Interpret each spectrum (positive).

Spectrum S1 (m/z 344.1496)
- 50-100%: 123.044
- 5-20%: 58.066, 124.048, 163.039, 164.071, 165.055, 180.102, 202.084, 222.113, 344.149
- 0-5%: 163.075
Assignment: Ion formula C19H22NO5+; adduct and structure open. RT = 195 s

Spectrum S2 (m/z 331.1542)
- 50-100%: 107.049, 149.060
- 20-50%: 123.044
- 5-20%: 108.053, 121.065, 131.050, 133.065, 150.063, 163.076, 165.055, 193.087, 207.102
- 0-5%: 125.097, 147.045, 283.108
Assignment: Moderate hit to 3-Heptanone, 7-(3,4-dihydroxyphenyl)-5-hydroxy-1-(4-hydroxyphenyl)-, O=C(CCc1ccc(O)cc1)CC(O)CCc1ccc(O)c(O)c1; C19H22O5 as [M+H]+. The formula is firmer than the structure. Class: Phenylpropanoids and polyketides / Diarylheptanoids. RT = 198 s

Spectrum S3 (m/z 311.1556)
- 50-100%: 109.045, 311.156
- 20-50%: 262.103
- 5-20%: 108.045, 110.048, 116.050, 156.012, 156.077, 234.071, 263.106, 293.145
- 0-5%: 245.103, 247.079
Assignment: The precursor loses H2O (water) to 293.145. Diagnostic: 109.045 fluorobenzyl. Formula C19H19FN2O, ion [M+H]+. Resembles N-desmethyl-citalopram (CNCCCC1(c2ccc(F)cc2)OCc2cc(C#N)ccc21) but not peak for peak; possibly an isomer. RT = 205 s

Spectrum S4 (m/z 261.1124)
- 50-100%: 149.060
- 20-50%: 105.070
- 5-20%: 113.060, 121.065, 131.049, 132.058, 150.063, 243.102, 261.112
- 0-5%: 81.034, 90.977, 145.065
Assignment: Assigned ions: 149.060 C9H9O2+, 131.049 C9H7O+, 105.070 C8H9+. Ion formula C15H17O4+; adduct and structure open. RT = 208 s

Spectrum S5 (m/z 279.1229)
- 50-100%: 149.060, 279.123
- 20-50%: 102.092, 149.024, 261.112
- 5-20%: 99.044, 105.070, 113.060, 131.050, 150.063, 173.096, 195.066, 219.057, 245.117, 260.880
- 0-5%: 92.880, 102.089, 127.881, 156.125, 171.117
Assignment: Assigned ions: 261.112 C15H17O4+, 149.060 C9H9O2+. Ion formula C15H19O5+; adduct and structure open. RT = 208 s

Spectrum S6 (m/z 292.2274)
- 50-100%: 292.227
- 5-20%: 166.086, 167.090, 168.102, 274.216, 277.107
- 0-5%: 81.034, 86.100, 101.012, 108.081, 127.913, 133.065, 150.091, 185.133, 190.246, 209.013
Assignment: Ion formula C18H30NO2+; adduct and structure open. RT = 209 s

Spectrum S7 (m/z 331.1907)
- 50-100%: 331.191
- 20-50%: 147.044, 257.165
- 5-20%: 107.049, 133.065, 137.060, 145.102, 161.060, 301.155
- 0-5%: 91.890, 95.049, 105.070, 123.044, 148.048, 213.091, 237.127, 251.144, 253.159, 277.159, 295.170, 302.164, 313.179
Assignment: Ion formula C20H27O4+; adduct and structure open. RT = 210 s

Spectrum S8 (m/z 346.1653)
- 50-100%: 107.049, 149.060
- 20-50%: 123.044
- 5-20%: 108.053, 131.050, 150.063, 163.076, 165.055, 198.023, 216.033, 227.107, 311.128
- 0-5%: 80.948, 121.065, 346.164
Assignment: Peaks explained: 149.060 C9H9O2+, 123.044 C7H7O2+, 107.049 C7H7O+. C19H24NO5+; most likely C19H20O5 as [M+NH4]+. No structure assigned. Class: Diarylheptanoids. RT = 213 s

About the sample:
Species: Homo sapiens
Acquired on: Q Exactive
Preparation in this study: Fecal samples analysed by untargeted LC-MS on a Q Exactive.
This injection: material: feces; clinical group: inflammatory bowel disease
Dataset: IBD Stool Samples Metabolomics
